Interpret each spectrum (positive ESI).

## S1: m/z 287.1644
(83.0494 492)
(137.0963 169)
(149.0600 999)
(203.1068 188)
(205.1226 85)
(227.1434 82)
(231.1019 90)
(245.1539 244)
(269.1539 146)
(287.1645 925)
The ion is C18H23O3+. Estimated probability 1.00. RT = 544 s.
Assigned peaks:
  83.0494: C5H7O+
  137.0963: C9H13O+
  149.0600: C9H9O2+
  203.1068: C13H15O2+ loss of C5H8O
  205.1226: C13H17O2+ loss of C5H6O
  227.1434: C16H19O+ loss of C2H4O2
  231.1019: C14H15O3+ loss of C4H8
  245.1539: C16H21O2+ loss of C2H2O
  269.1539: C18H21O2+ loss of H2O
  287.1645: C18H23O3+ (precursor)

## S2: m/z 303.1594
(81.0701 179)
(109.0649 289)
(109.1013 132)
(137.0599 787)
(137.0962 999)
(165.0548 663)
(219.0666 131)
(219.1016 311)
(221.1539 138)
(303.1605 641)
The ion is C18H23O4+. Estimated probability 1.00. RT = 544 s.
Assigned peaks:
  81.0701: C6H9+
  109.0649: C7H9O+
  109.1013: C8H13+
  137.0599: C8H9O2+
  137.0962: C9H13O+
  165.0548: C9H9O3+
  219.1016: C13H15O3+ loss of C5H8O
  221.1539: C14H21O2+ loss of C4H2O2
  303.1605: C18H23O4+ (precursor)

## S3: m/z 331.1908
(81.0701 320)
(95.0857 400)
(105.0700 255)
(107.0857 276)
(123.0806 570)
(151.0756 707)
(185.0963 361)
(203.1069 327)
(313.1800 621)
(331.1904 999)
The ion is C20H27O4+. Estimated probability 1.00. RT = 545 s.
Assigned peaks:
  81.0701: C6H9+
  95.0857: C7H11+
  105.0700: C8H9+
  107.0857: C8H11+
  123.0806: C8H11O+
  151.0756: C9H11O2+
  185.0963: C13H13O+
  203.1069: C13H15O2+
  313.1800: C20H25O3+ loss of H2O
  331.1904: C20H27O4+ (precursor)

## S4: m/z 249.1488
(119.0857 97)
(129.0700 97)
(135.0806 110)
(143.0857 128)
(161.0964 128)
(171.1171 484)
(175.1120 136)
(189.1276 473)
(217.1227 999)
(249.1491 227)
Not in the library, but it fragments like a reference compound (CC1C(=O)OC2C1CCC1(C)C(=O)C(=O)C(O)C(C)C21) offset by -31.9898 = -O2. 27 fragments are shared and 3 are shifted. So [M+H]+ of C15H20O3. The link is tentative. RT = 546 s.
Assigned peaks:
  119.0857: C9H11+
  129.0700: C10H9+
  135.0806: C9H11O+
  143.0857: C11H11+
  161.0964: C11H13O+ loss of C4H8O2
  171.1171: C13H15+ loss of C2H6O3
  175.1120: C12H15O+ loss of C3H6O2
  189.1276: C13H17O+ loss of C2H4O2
  217.1227: C14H17O2+ loss of CH4O
  249.1491: C15H21O3+ (precursor)

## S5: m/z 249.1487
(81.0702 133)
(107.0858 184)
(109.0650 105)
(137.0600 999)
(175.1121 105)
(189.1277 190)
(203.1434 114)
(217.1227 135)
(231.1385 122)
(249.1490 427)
The ion is C15H21O3+. Estimated probability 1.00. RT = 552 s.
Assigned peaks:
  81.0702: C6H9+
  107.0858: C8H11+
  109.0650: C7H9O+
  137.0600: C8H9O2+
  175.1121: C12H15O+ loss of C3H6O2
  189.1277: C13H17O+ loss of C2H4O2
  203.1434: C14H19O+ loss of CH2O2
  217.1227: C14H17O2+ loss of CH4O
  231.1385: C15H19O2+ loss of H2O
  249.1490: C15H21O3+ (precursor)

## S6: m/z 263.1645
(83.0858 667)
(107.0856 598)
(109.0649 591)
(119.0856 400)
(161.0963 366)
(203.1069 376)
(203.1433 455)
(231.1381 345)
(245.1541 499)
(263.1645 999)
The ion is C16H23O3+. Estimated probability 1.00. RT = 552 s.
Assigned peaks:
  83.0858: C6H11+
  107.0856: C8H11+
  109.0649: C7H9O+
  119.0856: C9H11+
  161.0963: C11H13O+
  203.1069: C13H15O2+ loss of C3H8O
  203.1433: C14H19O+ loss of C2H4O2
  231.1381: C15H19O2+ loss of CH4O
  245.1541: C16H21O2+ loss of H2O
  263.1645: C16H23O3+ (precursor)

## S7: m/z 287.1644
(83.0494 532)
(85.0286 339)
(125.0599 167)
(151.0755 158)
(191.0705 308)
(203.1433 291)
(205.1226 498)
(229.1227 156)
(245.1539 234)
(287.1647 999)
The ion is C18H23O3+. Estimated probability 0.99. RT = 554 s.
Assigned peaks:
  83.0494: C5H7O+
  85.0286: C4H5O2+
  125.0599: C7H9O2+
  151.0755: C9H11O2+
  191.0705: C11H11O3+ loss of C7H12
  203.1433: C14H19O+ loss of C4H4O2
  205.1226: C13H17O2+ loss of C5H6O
  229.1227: C15H17O2+ loss of C3H6O
  245.1539: C16H21O2+ loss of C2H2O
  287.1647: C18H23O3+ (precursor)

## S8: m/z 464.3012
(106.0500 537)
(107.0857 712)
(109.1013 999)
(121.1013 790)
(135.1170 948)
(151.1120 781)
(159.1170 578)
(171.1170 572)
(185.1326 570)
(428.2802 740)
The ion is C26H42NO6+. Estimated probability 1.00. RT = 555 s.
Assigned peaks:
  106.0500: C3H8NO3+
  107.0857: C8H11+
  109.1013: C8H13+
  121.1013: C9H13+
  135.1170: C10H15+
  151.1120: C10H15O+
  159.1170: C12H15+
  171.1170: C13H15+
  185.1326: C14H17+
  428.2802: C26H38NO4+ loss of 2 H2O

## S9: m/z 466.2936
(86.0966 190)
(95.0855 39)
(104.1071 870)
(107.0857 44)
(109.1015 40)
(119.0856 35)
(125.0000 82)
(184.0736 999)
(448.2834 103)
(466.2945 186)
Level 3: LPC 14:1 | C22H44NO7P | [M+H]+. Double-bond position and branching are not determined. RT = 557 s.
Assigned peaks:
  86.0966: C5H12N+
  104.1071: C5H14NO+
  107.0857: C8H11+
  125.0000: C2H6O4P+
  184.0736: C5H15NO4P+
  448.2834: C22H43NO6P+ loss of H2O
  466.2945: C22H45NO7P+ (precursor)

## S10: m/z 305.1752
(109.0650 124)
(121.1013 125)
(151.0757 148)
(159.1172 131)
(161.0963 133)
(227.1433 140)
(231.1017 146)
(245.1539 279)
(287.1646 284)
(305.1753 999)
The ion is C18H25O4+. Estimated probability 1.00. RT = 561 s.
Assigned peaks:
  109.0650: C7H9O+
  121.1013: C9H13+
  151.0757: C9H11O2+
  159.1172: C12H15+
  161.0963: C11H13O+
  227.1433: C16H19O+ loss of C2H6O3
  231.1017: C14H15O3+ loss of C4H10O
  245.1539: C16H21O2+ loss of C2H4O2
  287.1646: C18H23O3+ loss of H2O
  305.1753: C18H25O4+ (precursor)

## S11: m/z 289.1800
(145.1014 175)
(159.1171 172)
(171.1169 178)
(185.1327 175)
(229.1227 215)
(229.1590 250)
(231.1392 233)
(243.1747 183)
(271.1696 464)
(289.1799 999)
The ion is C18H25O3+. Estimated probability 1.00. RT = 562 s.
Assigned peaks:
  159.1171: C12H15+
  171.1169: C13H15+
  185.1327: C14H17+
  229.1227: C15H17O2+ loss of C3H8O
  229.1590: C16H21O+ loss of C2H4O2
  231.1392: C15H19O2+ loss of C3H6O
  243.1747: C17H23O+ loss of CH2O2
  271.1696: C18H23O2+ loss of H2O
  289.1799: C18H25O3+ (precursor)

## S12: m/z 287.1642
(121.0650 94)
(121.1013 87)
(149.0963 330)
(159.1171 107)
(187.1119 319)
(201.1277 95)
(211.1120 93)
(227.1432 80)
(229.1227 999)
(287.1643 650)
The ion is C18H23O3+. Estimated probability 1.00. RT = 563 s.
Assigned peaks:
  121.0650: C8H9O+
  121.1013: C9H13+
  149.0963: C10H13O+
  159.1171: C12H15+
  187.1119: C13H15O+
  201.1277: C14H17O+ loss of C4H6O2
  211.1120: C15H15O+ loss of C3H8O2
  227.1432: C16H19O+ loss of C2H4O2
  229.1227: C15H17O2+ loss of C3H6O
  287.1643: C18H23O3+ (precursor)

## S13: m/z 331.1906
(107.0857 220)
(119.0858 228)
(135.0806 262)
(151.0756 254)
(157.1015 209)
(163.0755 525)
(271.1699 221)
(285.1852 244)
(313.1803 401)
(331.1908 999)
The ion is C20H27O4+. Estimated probability 0.99. RT = 566 s.
Assigned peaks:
  107.0857: C8H11+
  119.0858: C9H11+
  135.0806: C9H11O+
  151.0756: C9H11O2+
  157.1015: C12H13+
  163.0755: C10H11O2+
  271.1699: C18H23O2+ loss of C2H4O2
  285.1852: C19H25O2+ loss of CH2O2
  313.1803: C20H25O3+ loss of H2O
  331.1908: C20H27O4+ (precursor)

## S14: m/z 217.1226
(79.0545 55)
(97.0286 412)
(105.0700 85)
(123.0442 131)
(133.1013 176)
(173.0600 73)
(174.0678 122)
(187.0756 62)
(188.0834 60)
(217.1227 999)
The ion is C14H17O2+. Estimated probability 1.00. RT = 568 s.
Assigned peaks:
  79.0545: C6H7+
  97.0286: C5H5O2+
  105.0700: C8H9+
  123.0442: C7H7O2+ loss of C7H10
  173.0600: C11H9O2+ loss of C3H8
  174.0678: C11H10O2+•
  187.0756: C12H11O2+ loss of C2H6
  188.0834: C12H12O2+•
  217.1227: C14H17O2+ (precursor)

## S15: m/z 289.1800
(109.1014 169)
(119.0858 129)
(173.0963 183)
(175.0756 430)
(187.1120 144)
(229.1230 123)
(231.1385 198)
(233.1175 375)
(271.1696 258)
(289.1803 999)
The ion is C18H25O3+. Class: Prenol lipids. Estimated probability 1.00. RT = 570 s.
Assigned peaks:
  109.1014: C8H13+
  119.0858: C9H11+
  173.0963: C12H13O+
  175.0756: C11H11O2+
  187.1120: C13H15O+
  229.1230: C15H17O2+ loss of C3H8O
  231.1385: C15H19O2+ loss of C3H6O
  233.1175: C14H17O3+ loss of C4H8
  271.1696: C18H23O2+ loss of H2O
  289.1803: C18H25O3+ (precursor)

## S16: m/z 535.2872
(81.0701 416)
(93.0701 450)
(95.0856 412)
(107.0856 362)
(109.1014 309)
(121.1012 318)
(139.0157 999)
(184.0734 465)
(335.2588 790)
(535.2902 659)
Best formula C23H43F3N4O4 as [M+K]+; not identified further. RT = 579 s.
Assigned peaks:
  81.0701: C6H9+
  93.0701: C7H9+
  95.0856: C7H11+
  107.0856: C8H11+
  109.1014: C8H13+
  121.1012: C9H13+
  535.2902: C23H43F3KN4O4+ (precursor)

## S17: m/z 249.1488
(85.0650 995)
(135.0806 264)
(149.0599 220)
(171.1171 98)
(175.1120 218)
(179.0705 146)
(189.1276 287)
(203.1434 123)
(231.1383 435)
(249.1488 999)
The ion is C15H21O3+. Estimated probability 1.00. RT = 580 s.
Assigned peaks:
  85.0650: C5H9O+
  135.0806: C9H11O+
  149.0599: C9H9O2+
  171.1171: C13H15+ loss of C2H6O3
  175.1120: C12H15O+ loss of C3H6O2
  179.0705: C10H11O3+ loss of C5H10
  189.1276: C13H17O+ loss of C2H4O2
  203.1434: C14H19O+ loss of CH2O2
  231.1383: C15H19O2+ loss of H2O
  249.1488: C15H21O3+ (precursor)

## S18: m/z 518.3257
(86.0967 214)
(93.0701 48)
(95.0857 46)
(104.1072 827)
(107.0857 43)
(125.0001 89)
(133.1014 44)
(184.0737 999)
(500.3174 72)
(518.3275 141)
Fragments are those of a lysophosphatidylcholine. Mass fits LPC 18:3, C26H48NO7P, as [M+H]+. RT = 580 s.
Assigned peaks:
  86.0967: C5H12N+
  93.0701: C7H9+
  95.0857: C7H11+
  104.1072: C5H14NO+
  107.0857: C8H11+
  125.0001: C2H6O4P+
  184.0737: C5H15NO4P+
  518.3275: C26H49NO7P+ (precursor)

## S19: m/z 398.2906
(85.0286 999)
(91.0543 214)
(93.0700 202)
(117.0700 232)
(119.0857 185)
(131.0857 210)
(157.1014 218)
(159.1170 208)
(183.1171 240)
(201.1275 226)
The ion is C22H40NO5+. Estimated probability 1.00. RT = 581 s.
Assigned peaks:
  85.0286: C4H5O2+
  91.0543: C7H7+
  93.0700: C7H9+
  117.0700: C9H9+
  119.0857: C9H11+
  131.0857: C10H11+
  157.1014: C12H13+
  159.1170: C12H15+
  183.1171: C14H15+
  201.1275: C14H17O+

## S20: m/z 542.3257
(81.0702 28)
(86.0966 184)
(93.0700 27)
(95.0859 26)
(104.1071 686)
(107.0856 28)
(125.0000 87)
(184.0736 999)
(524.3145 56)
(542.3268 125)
lysophosphatidylcholine; LPC 20:5; C28H48NO7P; [M+H]+. RT = 582 s.
Assigned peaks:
  86.0966: C5H12N+
  104.1071: C5H14NO+
  125.0000: C2H6O4P+
  184.0736: C5H15NO4P+
  524.3145: C28H47NO6P+ loss of H2O
  542.3268: C28H49NO7P+ (precursor)

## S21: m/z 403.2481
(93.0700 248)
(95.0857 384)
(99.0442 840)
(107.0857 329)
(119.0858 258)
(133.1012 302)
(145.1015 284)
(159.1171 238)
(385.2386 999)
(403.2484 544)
The ion is C24H35O5+. Estimated probability 1.00. RT = 591 s.
Assigned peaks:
  93.0700: C7H9+
  95.0857: C7H11+
  99.0442: C5H7O2+
  107.0857: C8H11+
  119.0858: C9H11+
  159.1171: C12H15+
  385.2386: C24H33O4+ loss of H2O
  403.2484: C24H35O5+ (precursor)

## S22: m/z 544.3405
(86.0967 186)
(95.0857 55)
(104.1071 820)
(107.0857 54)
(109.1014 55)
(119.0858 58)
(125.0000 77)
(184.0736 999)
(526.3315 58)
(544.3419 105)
LPC 20:4, C28H50NO7P, [M+H]+; lysophosphatidylcholine by its class-specific fragments. RT = 592 s.
Assigned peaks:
  86.0967: C5H12N+
  95.0857: C7H11+
  104.1071: C5H14NO+
  107.0857: C8H11+
  109.1014: C8H13+
  119.0858: C9H11+
  125.0000: C2H6O4P+
  184.0736: C5H15NO4P+
  544.3419: C28H51NO7P+ (precursor)

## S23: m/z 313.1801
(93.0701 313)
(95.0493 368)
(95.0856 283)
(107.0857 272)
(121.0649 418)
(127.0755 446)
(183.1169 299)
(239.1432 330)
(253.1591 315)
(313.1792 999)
The ion is C20H25O3+. Estimated probability 1.00. RT = 597 s.
Assigned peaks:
  93.0701: C7H9+
  95.0493: C6H7O+
  95.0856: C7H11+
  107.0857: C8H11+
  121.0649: C8H9O+
  127.0755: C7H11O2+
  183.1169: C14H15+
  239.1432: C17H19O+ loss of C3H6O2
  253.1591: C18H21O+ loss of C2H4O2
  313.1792: C20H25O3+ (precursor)

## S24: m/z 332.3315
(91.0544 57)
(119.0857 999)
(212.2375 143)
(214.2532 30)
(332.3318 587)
The ion is C23H42N+. Class: Benzene and substituted derivatives. Estimated probability 1.00. RT = 602 s.
Assigned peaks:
  91.0544: C7H7+
  119.0857: C9H11+
  212.2375: C14H30N+
  332.3318: C23H42N+ (precursor)

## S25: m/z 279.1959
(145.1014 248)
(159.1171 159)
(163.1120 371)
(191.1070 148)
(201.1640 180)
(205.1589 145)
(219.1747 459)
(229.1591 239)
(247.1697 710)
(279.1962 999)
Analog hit: Methyl jasmonate | CCC=CCC1C(=O)CCC1CC(=O)OC | [M+H]+ | delta +54.0470 | +C4H6. 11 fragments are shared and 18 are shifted. That gives C17H26O3 ([M+H]+). The scaffold is a hypothesis. RT = 604 s.
Assigned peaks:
  159.1171: C12H15+
  163.1120: C11H15O+
  191.1070: C12H15O2+ loss of C5H12O
  201.1640: C15H21+ loss of C2H6O3
  205.1589: C14H21O+ loss of C3H6O2
  219.1747: C15H23O+ loss of C2H4O2
  229.1591: C16H21O+ loss of CH6O2
  247.1697: C16H23O2+ loss of CH4O
  279.1962: C17H27O3+ (precursor)

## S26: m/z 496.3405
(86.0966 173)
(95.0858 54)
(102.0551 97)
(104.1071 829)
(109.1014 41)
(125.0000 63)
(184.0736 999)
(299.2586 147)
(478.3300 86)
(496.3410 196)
Lipid: LPC 16:0 (C24H50NO7P, [M+H]+). The spectrum gives chain length, not branching or attachment site. RT = 604 s.
Assigned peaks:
  86.0966: C5H12N+
  95.0858: C7H11+
  102.0551: C4H8NO2+
  104.1071: C5H14NO+
  109.1014: C8H13+
  125.0000: C2H6O4P+
  184.0736: C5H15NO4P+
  299.2586: C18H35O3+
  478.3300: C24H49NO6P+ loss of H2O
  496.3410: C24H51NO7P+ (precursor)

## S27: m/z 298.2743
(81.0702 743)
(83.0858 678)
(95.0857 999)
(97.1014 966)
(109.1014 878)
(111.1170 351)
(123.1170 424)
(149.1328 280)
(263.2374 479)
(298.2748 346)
The ion is C18H36NO2+. Class: Fatty Acyls. Estimated probability 1.00. RT = 612 s.
Assigned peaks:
  81.0702: C6H9+
  83.0858: C6H11+
  95.0857: C7H11+
  97.1014: C7H13+
  109.1014: C8H13+
  111.1170: C8H15+
  123.1170: C9H15+
  149.1328: C11H17+
  263.2374: C18H31O+ loss of H2O + NH3
  298.2748: C18H36NO2+ (precursor)

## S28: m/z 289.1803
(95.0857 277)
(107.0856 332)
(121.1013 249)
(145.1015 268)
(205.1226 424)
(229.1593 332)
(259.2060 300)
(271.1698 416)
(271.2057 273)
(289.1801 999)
The ion is C18H25O3+. Estimated probability 0.99. RT = 614 s.
Assigned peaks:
  95.0857: C7H11+
  107.0856: C8H11+
  121.1013: C9H13+
  205.1226: C13H17O2+ loss of C5H8O
  229.1593: C16H21O+ loss of C2H4O2
  271.1698: C18H23O2+ loss of H2O
  289.1801: C18H25O3+ (precursor)

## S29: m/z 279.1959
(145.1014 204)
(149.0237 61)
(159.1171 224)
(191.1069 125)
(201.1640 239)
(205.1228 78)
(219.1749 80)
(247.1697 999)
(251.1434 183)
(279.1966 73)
The ion is C17H27O3+. Estimated probability 1.00. RT = 616 s.
Assigned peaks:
  159.1171: C12H15+
  191.1069: C12H15O2+ loss of C5H12O
  201.1640: C15H21+ loss of C2H6O3
  205.1228: C13H17O2+ loss of C4H10O
  219.1749: C15H23O+ loss of C2H4O2
  247.1697: C16H23O2+ loss of CH4O
  279.1966: C17H27O3+ (precursor)

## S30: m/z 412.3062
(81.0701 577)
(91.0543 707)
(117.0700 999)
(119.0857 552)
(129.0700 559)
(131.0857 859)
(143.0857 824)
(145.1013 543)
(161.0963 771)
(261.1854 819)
C23H42NO5+; most likely C23H38O5 as [M+NH4]+. No structure assigned. Estimated probability 0.92. RT = 617 s.
Assigned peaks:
  81.0701: C6H9+
  91.0543: C7H7+
  117.0700: C9H9+
  119.0857: C9H11+
  129.0700: C10H9+
  131.0857: C10H11+
  143.0857: C11H11+
  161.0963: C11H13O+

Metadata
Source given for the study: Ocean Environmental Samples
Instrument: Q Exactive
Run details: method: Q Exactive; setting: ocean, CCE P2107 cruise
Study: 220420 CCEP2107JA EnvMetabOrbi
Tags: Ocean
